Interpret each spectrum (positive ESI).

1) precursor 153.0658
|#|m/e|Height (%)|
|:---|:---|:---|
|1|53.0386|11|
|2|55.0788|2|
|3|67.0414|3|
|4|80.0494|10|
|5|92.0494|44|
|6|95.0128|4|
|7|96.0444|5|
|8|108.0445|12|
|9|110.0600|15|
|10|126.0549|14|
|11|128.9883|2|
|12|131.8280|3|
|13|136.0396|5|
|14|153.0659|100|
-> [M+H]+ of C7H8N2O2; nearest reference c1cn(C)cc(C(=N)O)c1=O, or a close isomer. tR 656 s.
Annotated peaks: 53.0386 = C4H5+; 80.0494 = C5H6N+; 92.0494 = C6H6N+; 95.0128 = C5H3O2+; 108.0445 = C6H6NO+; 136.0396 = C7H6NO2+; 153.0659 = C7H9N2O2+ precursor

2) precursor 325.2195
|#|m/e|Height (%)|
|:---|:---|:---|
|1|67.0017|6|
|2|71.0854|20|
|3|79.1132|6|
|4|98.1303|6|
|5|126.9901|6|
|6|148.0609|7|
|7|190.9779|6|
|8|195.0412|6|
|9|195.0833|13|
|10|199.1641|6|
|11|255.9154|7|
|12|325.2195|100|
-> Unassigned. tR 660 s.

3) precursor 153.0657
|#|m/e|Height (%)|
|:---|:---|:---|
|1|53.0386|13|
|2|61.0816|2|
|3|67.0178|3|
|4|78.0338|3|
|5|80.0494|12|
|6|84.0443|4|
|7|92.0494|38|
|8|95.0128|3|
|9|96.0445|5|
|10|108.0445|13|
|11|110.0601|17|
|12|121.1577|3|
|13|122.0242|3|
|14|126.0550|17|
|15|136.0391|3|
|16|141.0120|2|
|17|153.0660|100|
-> C7H8N2O2, [M+H]+: Cn1ccc(=O)c(C(=N)O)c1 or an isomer (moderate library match). tR 663 s.
Annotated peaks: 53.0386 = C4H5+; 67.0178 = C4H3O+; 78.0338 = C5H4N+; 80.0494 = C5H6N+; 84.0443 = C4H6NO+; 92.0494 = C6H6N+; 95.0128 = C5H3O2+; 108.0445 = C6H6NO+; 136.0391 = C7H6NO2+; 153.0660 = C7H9N2O2+ precursor

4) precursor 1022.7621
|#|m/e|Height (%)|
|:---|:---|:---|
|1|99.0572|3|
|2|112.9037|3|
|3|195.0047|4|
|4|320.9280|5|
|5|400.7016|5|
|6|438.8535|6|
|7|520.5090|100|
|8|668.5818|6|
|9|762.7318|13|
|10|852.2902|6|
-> No confident match or formula. tR 664 s.

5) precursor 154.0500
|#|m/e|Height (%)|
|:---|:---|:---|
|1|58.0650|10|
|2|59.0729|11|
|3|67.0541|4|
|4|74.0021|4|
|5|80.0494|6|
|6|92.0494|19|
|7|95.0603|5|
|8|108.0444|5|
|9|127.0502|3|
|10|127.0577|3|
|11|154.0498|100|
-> Likely formula C7H7NO3 ([M+H]+, ion C7H8NO3+). tR 666 s.
Annotated peaks: 67.0541 = C5H7+; 80.0494 = C5H6N+; 92.0494 = C6H6N+; 108.0444 = C6H6NO+; 154.0498 = C7H8NO3+ precursor

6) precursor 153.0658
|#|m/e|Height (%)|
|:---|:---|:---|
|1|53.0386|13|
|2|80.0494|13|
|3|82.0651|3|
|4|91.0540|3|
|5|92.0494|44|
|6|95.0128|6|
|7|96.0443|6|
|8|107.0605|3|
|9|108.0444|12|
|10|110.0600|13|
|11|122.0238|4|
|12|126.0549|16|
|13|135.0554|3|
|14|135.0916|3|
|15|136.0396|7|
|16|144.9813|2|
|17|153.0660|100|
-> Level 3: C7H8N2O2 | [M+H]+ | OC(=N)c1cn(C)ccc1=O or isomer. tR 669 s.
Annotated peaks: 53.0386 = C4H5+; 80.0494 = C5H6N+; 92.0494 = C6H6N+; 95.0128 = C5H3O2+; 108.0444 = C6H6NO+; 136.0396 = C7H6NO2+; 153.0660 = C7H9N2O2+ precursor

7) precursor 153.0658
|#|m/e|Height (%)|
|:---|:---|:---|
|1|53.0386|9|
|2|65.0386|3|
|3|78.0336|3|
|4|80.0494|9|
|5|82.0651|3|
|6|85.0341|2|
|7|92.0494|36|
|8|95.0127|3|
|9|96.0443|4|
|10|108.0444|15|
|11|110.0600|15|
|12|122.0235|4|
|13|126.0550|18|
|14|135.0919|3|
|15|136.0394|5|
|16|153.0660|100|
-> N1-Methyl-2-pyridone-5-carboxamide, Cn1cc(C(N)=O)ccc1=O or a close isomer (C7H8N2O2, [M+H]+). Likely class: Pyridines and derivatives. tR 672 s.
Structure candidates for C7H8N2O2 [M+H]+, most likely first: 47% N1-Methyl-2-pyridone-5-carboxamide, Cn1cc(C(N)=O)ccc1=O; 53% something else
Annotated peaks: 53.0386 = C4H5+; 65.0386 = C5H5+; 78.0336 = C5H4N+; 80.0494 = C5H6N+; 82.0651 = C5H8N+; 92.0494 = C6H6N+; 95.0127 = C5H3O2+; 96.0443 = C5H6NO+; 108.0444 = C6H6NO+; 110.0600 = C6H8NO+; 122.0235 = C6H4NO2+; 126.0550 = C6H8NO2+; 136.0394 = C7H6NO2+; 153.0660 = C7H9N2O2+ precursor

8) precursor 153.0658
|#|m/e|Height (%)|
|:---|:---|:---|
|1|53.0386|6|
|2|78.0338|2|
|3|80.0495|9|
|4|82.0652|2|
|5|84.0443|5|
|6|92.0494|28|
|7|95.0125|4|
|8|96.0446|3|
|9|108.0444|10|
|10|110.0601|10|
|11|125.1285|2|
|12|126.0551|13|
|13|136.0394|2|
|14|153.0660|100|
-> C7H8N2O2, [M+H]+: Cn1ccc(=O)c(C(=N)O)c1 or an isomer (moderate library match). tR 694 s.
Annotated peaks: 53.0386 = C4H5+; 78.0338 = C5H4N+; 80.0495 = C5H6N+; 84.0443 = C4H6NO+; 92.0494 = C6H6N+; 95.0125 = C5H3O2+; 108.0444 = C6H6NO+; 136.0394 = C7H6NO2+; 153.0660 = C7H9N2O2+ precursor

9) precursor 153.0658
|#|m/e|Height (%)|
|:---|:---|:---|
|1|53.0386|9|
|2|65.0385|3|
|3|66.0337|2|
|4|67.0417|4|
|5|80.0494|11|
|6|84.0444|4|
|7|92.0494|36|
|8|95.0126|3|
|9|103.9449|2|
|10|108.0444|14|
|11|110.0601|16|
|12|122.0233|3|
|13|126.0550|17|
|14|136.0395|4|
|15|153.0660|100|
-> Level 3: C7H8N2O2 | [M+H]+ | Cn1ccc(=O)c(C(=N)O)c1 or isomer Ambiguous: N1-Methyl-2-pyridone-5-carboxamide (Cn1cc(C(=N)O)ccc1=O) fits too. Class: Organoheterocyclic compounds > Pyridines and derivatives. tR 705 s.
Annotated peaks: 53.0386 = C4H5+; 80.0494 = C5H6N+; 84.0444 = C4H6NO+; 92.0494 = C6H6N+; 95.0126 = C5H3O2+; 108.0444 = C6H6NO+; 136.0395 = C7H6NO2+; 153.0660 = C7H9N2O2+ precursor

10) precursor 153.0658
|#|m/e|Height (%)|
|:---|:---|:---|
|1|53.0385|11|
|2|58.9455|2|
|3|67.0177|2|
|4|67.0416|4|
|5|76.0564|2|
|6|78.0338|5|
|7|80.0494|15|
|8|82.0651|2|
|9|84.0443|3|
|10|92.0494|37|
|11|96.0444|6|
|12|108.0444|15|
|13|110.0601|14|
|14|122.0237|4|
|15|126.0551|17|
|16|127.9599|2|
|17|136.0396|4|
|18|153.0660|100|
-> Level 3: C7H8N2O2 | [M+H]+ | Cn1ccc(=O)c(C(=N)O)c1 or isomer Could also be N1-Methyl-2-pyridone-5-carboxamide (Cn1cc(C(=N)O)ccc1=O). tR 709 s.
Annotated peaks: 53.0385 = C4H5+; 67.0177 = C4H3O+; 78.0338 = C5H4N+; 80.0494 = C5H6N+; 84.0443 = C4H6NO+; 92.0494 = C6H6N+; 108.0444 = C6H6NO+; 136.0396 = C7H6NO2+; 153.0660 = C7H9N2O2+ precursor

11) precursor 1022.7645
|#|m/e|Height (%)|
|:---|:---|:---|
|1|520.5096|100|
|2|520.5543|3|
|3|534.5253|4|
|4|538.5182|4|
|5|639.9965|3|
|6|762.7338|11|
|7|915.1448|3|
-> Not annotated. tR 711 s.

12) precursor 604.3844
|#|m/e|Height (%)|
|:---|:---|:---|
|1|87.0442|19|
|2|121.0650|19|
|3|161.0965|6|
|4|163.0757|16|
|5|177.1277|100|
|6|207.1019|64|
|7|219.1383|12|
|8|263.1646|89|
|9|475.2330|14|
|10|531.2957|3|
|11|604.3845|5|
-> Cc1cc(CCC(=O)OCCOCCOCCOC(=O)CCc2cc(C)c(O)c(C(C)(C)C)c2)cc(C(C)(C)C)c1O or a close isomer (C34H50O8, [M+NH4]+). Likely class: Benzene and substituted derivatives. tR 719 s.
Structure candidates for C34H50O8 [M+NH4]+, most likely first: 45% Cc1cc(CCC(=O)OCCOCCOCCOC(=O)CCc2cc(C)c(O)c(C(C)(C)C)c2)cc(C(C)(C)C)c1O; 55% something else
Annotated peaks: 87.0442 = C4H7O2+; 121.0650 = C8H9O+; 161.0965 = C11H13O+; 163.0757 = C10H11O2+; 177.1277 = C12H17O+; 207.1019 = C12H15O3+; 219.1383 = C14H19O2+; 263.1646 = C16H23O3+; 475.2330 = C26H35O8+; 604.3845 = C34H54NO8+ precursor

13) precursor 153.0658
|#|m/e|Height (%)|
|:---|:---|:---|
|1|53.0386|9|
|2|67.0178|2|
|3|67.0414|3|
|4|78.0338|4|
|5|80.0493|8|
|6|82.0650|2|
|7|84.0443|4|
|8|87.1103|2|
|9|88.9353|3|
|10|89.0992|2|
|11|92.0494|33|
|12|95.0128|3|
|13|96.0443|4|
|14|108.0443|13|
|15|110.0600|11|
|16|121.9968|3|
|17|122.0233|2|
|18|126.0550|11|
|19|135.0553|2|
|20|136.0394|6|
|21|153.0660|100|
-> C7H8N2O2, [M+H]+: Cn1ccc(=O)c(C(=N)O)c1 or an isomer (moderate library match). Ambiguous: N1-Methyl-2-pyridone-5-carboxamide (Cn1cc(C(=N)O)ccc1=O) fits too. tR 726 s.
Annotated peaks: 53.0386 = C4H5+; 67.0178 = C4H3O+; 78.0338 = C5H4N+; 80.0493 = C5H6N+; 84.0443 = C4H6NO+; 92.0494 = C6H6N+; 95.0128 = C5H3O2+; 108.0443 = C6H6NO+; 136.0394 = C7H6NO2+; 153.0660 = C7H9N2O2+ precursor

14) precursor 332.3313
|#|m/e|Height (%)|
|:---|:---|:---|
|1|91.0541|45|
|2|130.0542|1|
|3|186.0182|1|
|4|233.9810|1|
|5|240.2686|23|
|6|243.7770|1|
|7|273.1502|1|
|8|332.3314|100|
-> The ion is C23H42N+. Likely class: Benzene and substituted derivatives. tR 728 s.
Annotated peaks: 91.0541 = C7H7+; 240.2686 = C16H34N+; 332.3314 = C23H42N+ precursor

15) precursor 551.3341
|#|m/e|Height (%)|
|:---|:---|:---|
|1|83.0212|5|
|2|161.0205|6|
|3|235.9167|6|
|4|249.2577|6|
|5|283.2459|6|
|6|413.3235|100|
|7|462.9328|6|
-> No confident match or formula. tR 729 s.

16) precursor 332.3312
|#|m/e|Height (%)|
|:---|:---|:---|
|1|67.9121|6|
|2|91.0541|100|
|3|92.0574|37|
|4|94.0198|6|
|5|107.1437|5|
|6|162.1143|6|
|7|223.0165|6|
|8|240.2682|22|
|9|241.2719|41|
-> Benzyl-dimethyl-tetradecylammonium, CCCCCCCCCCCCCC[N+](C)(C)Cc1ccccc1 or a close isomer (C23H42N, [M]+). Likely class: Benzene and substituted derivatives. tR 730 s.
Structure candidates for C23H42N [M]+, most likely first: 94% Benzyl-dimethyl-tetradecylammonium, CCCCCCCCCCCCCC[N+](C)(C)Cc1ccccc1; 6% something else
Annotated peaks: 91.0541 = C7H7+; 240.2682 = C16H34N+

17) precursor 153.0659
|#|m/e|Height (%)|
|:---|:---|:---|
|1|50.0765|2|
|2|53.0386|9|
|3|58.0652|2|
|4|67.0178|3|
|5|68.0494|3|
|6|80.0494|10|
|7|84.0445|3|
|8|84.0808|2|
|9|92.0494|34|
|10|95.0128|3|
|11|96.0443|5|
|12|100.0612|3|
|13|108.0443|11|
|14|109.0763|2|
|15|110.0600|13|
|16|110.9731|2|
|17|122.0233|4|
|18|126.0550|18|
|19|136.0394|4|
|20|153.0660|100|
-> C7H8N2O2, [M+H]+: Cn1ccc(=O)c(C(=N)O)c1 or an isomer (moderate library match). Belongs to Organoheterocyclic compounds > Pyridines and derivatives. tR 732 s.
Annotated peaks: 53.0386 = C4H5+; 67.0178 = C4H3O+; 68.0494 = C4H6N+; 80.0494 = C5H6N+; 84.0445 = C4H6NO+; 92.0494 = C6H6N+; 95.0128 = C5H3O2+; 108.0443 = C6H6NO+; 136.0394 = C7H6NO2+; 153.0660 = C7H9N2O2+ precursor

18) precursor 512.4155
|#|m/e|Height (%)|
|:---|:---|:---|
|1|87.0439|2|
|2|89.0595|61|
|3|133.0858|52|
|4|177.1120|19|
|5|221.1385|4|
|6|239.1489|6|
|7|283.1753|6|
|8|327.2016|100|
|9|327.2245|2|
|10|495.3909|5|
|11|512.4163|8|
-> Likely formula C26H54O8 ([M+NH4]+, ion C26H58NO8+). Likely class: Organooxygen compounds. tR 734 s.
Structure candidates for C26H54O8 [M+NH4]+, most likely first: 18% Dodecylheptaglycol, CCCCCCCCCCCCOCCOCCOCCOCCOCCOCCOCCO; 7% CCCCCCCCCCC(C)OCCOCCOCCOCCOCCOCCOCCO (in silico); 6% CCCCCCCC(CCCC)OCCOCCOCCOCCOCCOCCOCCO; 69% something else
Annotated peaks: 89.0595 = C4H9O2+; 133.0858 = C6H13O3+; 177.1120 = C8H17O4+; 239.1489 = C10H23O6+; 283.1753 = C12H27O7+; 327.2016 = C14H31O8+; 512.4163 = C26H58NO8+ precursor

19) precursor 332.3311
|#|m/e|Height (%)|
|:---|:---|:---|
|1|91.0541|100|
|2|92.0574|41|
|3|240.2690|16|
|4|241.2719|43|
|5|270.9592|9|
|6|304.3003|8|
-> Benzyl-dimethyl-tetradecylammonium, CCCCCCCCCCCCCC[N+](C)(C)Cc1ccccc1 or a close isomer (C23H42N, [M]+). tR 734 s.
Structure candidates for C23H42N [M]+, most likely first: 94% Benzyl-dimethyl-tetradecylammonium, CCCCCCCCCCCCCC[N+](C)(C)Cc1ccccc1; 6% something else
Annotated peaks: 91.0541 = C7H7+; 240.2690 = C16H34N+; 304.3003 = C21H38N+

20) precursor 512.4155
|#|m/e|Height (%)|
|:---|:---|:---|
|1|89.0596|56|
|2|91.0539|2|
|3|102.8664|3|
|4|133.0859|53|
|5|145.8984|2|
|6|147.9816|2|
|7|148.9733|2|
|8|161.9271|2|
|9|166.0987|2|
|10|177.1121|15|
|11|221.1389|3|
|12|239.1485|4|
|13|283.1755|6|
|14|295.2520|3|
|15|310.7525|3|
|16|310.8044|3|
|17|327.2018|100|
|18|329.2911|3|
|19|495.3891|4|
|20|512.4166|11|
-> Likely formula C26H54O8 ([M+NH4]+, ion C26H58NO8+). Likely class: Organooxygen compounds. tR 738 s.
Structure candidates for C26H54O8 [M+NH4]+, most likely first: 18% Dodecylheptaglycol, CCCCCCCCCCCCOCCOCCOCCOCCOCCOCCOCCO; 7% CCCCCCCCCCC(C)OCCOCCOCCOCCOCCOCCOCCO (in silico); 6% CCCCCCCC(CCCC)OCCOCCOCCOCCOCCOCCOCCO; 69% something else
Annotated peaks: 89.0596 = C4H9O2+; 133.0859 = C6H13O3+; 177.1121 = C8H17O4+; 239.1485 = C10H23O6+; 283.1755 = C12H27O7+; 327.2018 = C14H31O8+; 495.3891 = C26H55O8+; 512.4166 = C26H58NO8+ precursor

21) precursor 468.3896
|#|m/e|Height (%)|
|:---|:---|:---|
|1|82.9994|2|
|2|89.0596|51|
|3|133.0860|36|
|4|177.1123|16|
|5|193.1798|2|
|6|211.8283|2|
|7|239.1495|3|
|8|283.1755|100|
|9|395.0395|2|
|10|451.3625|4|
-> Likely formula C24H50O7 ([M+NH4]+, ion C24H54NO7+). Likely class: Organooxygen compounds. tR 739 s.
Structure candidates for C24H50O7 [M+NH4]+, most likely first: 45% Hexaethylene glycol monododecyl ether, CCCCCCCCCCCCOCCOCCOCCOCCOCCOCCO; 4% CCCCCCCCCCC(C)OCCOCCOCCOCCOCCOCCO (in silico); 3% CCCCCCCC(CCCC)OCCOCCOCCOCCOCCOCCO; 48% something else
Annotated peaks: 283.1755 = C12H27O7+; 451.3625 = C24H51O7+

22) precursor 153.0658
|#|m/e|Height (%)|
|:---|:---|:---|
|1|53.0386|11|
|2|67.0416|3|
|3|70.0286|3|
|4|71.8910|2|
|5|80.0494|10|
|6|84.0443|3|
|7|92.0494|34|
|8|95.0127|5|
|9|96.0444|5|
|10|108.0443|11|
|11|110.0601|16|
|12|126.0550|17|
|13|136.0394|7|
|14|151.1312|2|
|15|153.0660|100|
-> Level 3: C7H8N2O2 | [M+H]+ | Cn1ccc(=O)c(C(=N)O)c1 or isomer. Class: Pyridines and derivatives. tR 740 s.
Annotated peaks: 53.0386 = C4H5+; 80.0494 = C5H6N+; 84.0443 = C4H6NO+; 92.0494 = C6H6N+; 95.0127 = C5H3O2+; 108.0443 = C6H6NO+; 136.0394 = C7H6NO2+; 153.0660 = C7H9N2O2+ precursor

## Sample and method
Source: Bifidobacterium longum
Acquired on: Orbitrap Fusion Lumos
Preparation in this study: Culture extracted with methanol-water (4:1); reverse-phase C18 LC-MS, positive electrospray, Orbitrap Fusion Lumos.
Sample: method: C18 reverse phase, positive ESI, Orbitrap Fusion Lumos; extract: methanol-water (4:1); time: 8 hours; material: culture; treatment: GR-7 (bile salt hydrolase inhibitor) with cholic acid and deoxycholic acid
Project: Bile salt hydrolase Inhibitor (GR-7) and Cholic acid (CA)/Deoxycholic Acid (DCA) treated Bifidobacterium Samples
